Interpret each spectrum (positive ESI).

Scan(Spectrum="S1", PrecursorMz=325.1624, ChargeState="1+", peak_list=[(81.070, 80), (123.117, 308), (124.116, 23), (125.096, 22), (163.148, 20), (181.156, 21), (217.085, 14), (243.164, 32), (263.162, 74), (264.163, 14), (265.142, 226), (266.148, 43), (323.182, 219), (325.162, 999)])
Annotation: C15H26NaO6+; most likely C15H26O6 as [M+Na]+. No structure assigned. It comes off at 205 s.
Structure candidates for C15H26O6 [M+Na]+, most likely first: 2,2-bis(acetyloxymethyl)heptyl acetate, CCCCCC(COC(C)=O)(COC(C)=O)COC(C)=O: 8%; (3,6-diacetyloxy-2,4-dimethylheptyl) acetate, CC(=O)OCC(C)C(OC(C)=O)C(C)CC(C)OC(C)=O: 8%; none of these: 84%
Peak assignments: m/z 81.070 C6H9+; m/z 123.117 C9H15+; m/z 125.096 C8H13O+; m/z 163.148 C12H19+ loss of C3H7NaO6; m/z 181.156 C10H22NaO+ loss of C5H4O5; m/z 263.162 C14H24NaO3+ loss of CH2O3; m/z 265.142 C13H22NaO4+ loss of C2H4O2; m/z 325.162 C15H26NaO6+ precursor

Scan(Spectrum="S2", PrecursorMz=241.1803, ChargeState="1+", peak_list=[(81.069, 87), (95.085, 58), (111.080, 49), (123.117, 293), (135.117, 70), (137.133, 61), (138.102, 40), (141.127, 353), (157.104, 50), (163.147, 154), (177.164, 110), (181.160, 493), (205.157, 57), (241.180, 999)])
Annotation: The ion is C14H25O3+. It comes off at 207 s.
Peak assignments: m/z 81.069 C6H9+ loss of C8H16O3; m/z 95.085 C7H11+ loss of C7H14O3; m/z 111.080 C7H11O+ loss of C7H14O2; m/z 123.117 C9H15+ loss of C5H10O3; m/z 135.117 C10H15+ loss of C4H10O3; m/z 137.133 C10H17+ loss of C4H8O3; m/z 141.127 C9H17O+ loss of C5H8O2; m/z 163.147 C12H19+ loss of C2H6O3; m/z 177.164 C13H21+ loss of CH2O2 + H2O; m/z 181.160 C12H21O+ loss of C2H4O2; m/z 205.157 C14H21O+ loss of 2 H2O; m/z 241.180 C14H25O3+ precursor

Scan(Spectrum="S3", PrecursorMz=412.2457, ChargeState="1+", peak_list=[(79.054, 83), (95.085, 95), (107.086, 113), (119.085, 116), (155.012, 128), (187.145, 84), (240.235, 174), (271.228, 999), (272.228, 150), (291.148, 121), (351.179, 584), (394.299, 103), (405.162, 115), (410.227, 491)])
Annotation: LPE 13:0, C18H38NO7P, [M+H]+; lysophosphatidylethanolamine by its class-specific fragments. It comes off at 209 s.
Peak assignments: m/z 79.054 C6H7+; m/z 95.085 C7H11+; m/z 107.086 C8H11+; m/z 119.085 C9H11+; m/z 271.228 C16H31O3+ loss of C2H8NO4P

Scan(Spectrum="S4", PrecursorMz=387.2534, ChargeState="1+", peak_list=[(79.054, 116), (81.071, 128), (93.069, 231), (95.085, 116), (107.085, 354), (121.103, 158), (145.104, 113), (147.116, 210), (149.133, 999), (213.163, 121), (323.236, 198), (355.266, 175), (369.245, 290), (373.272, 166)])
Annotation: The ion is C24H35O4+. It comes off at 210 s.
Peak assignments: m/z 79.054 C6H7+; m/z 81.071 C6H9+; m/z 93.069 C7H9+; m/z 95.085 C7H11+; m/z 107.085 C8H11+; m/z 147.116 C11H15+; m/z 149.133 C11H17+; m/z 213.163 C16H21+ loss of C8H14O4; m/z 323.236 C23H31O+ loss of CH2O2 + H2O; m/z 369.245 C24H33O3+ loss of H2O

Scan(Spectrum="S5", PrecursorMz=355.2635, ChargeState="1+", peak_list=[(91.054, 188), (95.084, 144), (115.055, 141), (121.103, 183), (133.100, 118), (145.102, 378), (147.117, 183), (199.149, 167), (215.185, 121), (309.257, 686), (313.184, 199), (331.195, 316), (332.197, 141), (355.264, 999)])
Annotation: The ion is C24H35O2+. It comes off at 213 s.
Peak assignments: m/z 91.054 C7H7+; m/z 95.084 C7H11+; m/z 115.055 C9H7+; m/z 133.100 C10H13+; m/z 145.102 C11H13+; m/z 147.117 C11H15+; m/z 199.149 C15H19+ loss of C9H16O2; m/z 309.257 C23H33+ loss of CH2O2

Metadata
Organism or sample type: Homo sapiens
Acquired on: maXis
Extract: 90% ethanol
Material: feces (swab extract)
Project: AMG 500 09202016
Keywords: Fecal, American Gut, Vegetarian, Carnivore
